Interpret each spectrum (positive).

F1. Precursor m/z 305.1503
strong (>30%): 164.0706 [C9H10NO2+]
medium (5-30%): 90.9768 136.0759 [C8H10NO+] 152.0706 [C8H10NO2+] 180.1024 [C10H14NO2+] 182.0816 [C9H12NO3+] 222.7419
weak (<5%): 142.1634
Interpretation: Composition C16H21N2O4+; not identified further. Class: Pyridines and derivatives. Retention time: 175 s.

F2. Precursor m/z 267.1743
strong (>30%): 249.1636 [C19H21+ (H2O lost)] 267.1750 [precursor]
medium (5-30%): 179.0858 [C14H11+ (C5H12O lost)] 207.1170 [C16H15+ (C3H8O lost)] 209.1331 [C16H17+ (C3H6O lost)] 220.1245 [C17H16+•]
weak (<5%): 60.8912 203.1065 208.1252 234.1421 258.9816
Interpretation: Composition C19H23O+; not identified further. Retention time: 176 s.

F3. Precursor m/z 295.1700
strong (>30%): 249.1637 [C19H21+ (CH2O2 lost)] 295.1680 [precursor]
medium (5-30%): 90.9769 131.0852 [C10H11+] 207.1166 [C16H15+ (C4H8O2 lost)] 209.1324 [C16H17+ (C4H6O2 lost)] 234.1438 250.1701 267.1393 [C18H19O2+ (C2H4 lost)]
weak (<5%): 54.9770 226.0755
Interpretation: Composition C20H23O2+; not identified further. Retention time: 176 s.

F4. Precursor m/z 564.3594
strong (>30%): 89.0598 [C4H9O2+] 133.0861 [C6H13O3+]
medium (5-30%): 87.0441 [C4H7O2+] 177.1123 [C8H17O4+]
weak (<5%): 131.0704 [C6H11O3+]
Interpretation: dodecaethylene glycol, C24H50O13, [M+NH4]+, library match (level 2). SMILES OCCOCCOCCOCCOCCOCCOCCOCCOCCOCCOCCOCCO. Belongs to Organic oxygen compounds > Organooxygen compounds. Retention time: 177 s.

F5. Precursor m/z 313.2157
strong (>30%): 149.0599 [C9H9O2+] 313.2140 [precursor]
medium (5-30%): 68.9079 81.0701 [C6H9+] 84.9600 85.0650 [C5H9O+] 105.0702 [C8H9+] 119.0852 [C9H11+] 121.0650 [C8H9O+] 131.0860 [C10H11+] 142.1229 171.1172 [C13H15+] 183.1179 [C14H15+] 192.9109 236.1957 248.9008 249.1637 [C19H21+ (C2H8O2 lost)] 250.0154 266.9109 267.1744 [C19H23O+ (C2H6O lost)] 292.2970 295.2054 [C21H27O+ (H2O lost)]
Interpretation: Composition C21H29O2+; not identified further. Retention time: 179 s.
Ranked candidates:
- CC(=O)OC1CCC2C3CCc4cc(C)ccc4C3CCC12C as [M+H]+: 0.06
- CC(=O)OC1CCC2C3CCc4c(C)cccc4C3CCC12C as [M+H]+: 0.05
- Bezisterim, C#CC1(O)CCC2C3C(O)C=C4CC(O)CCC4(C)C3CCC21C as [M+H-H2O]+: 0.04
- not listed: 0.85

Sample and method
Source: Rattus norvegicus
Instrument: Q Exactive
Preparation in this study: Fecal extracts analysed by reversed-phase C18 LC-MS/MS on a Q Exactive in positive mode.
Sample metadata: material: feces; treatment: prebiotic diet; setting: normal light-dark cycle
Project: ONR Primary - Rat - fecal
Tags: ONR, Stool, metabolomics, sleep, GNPS
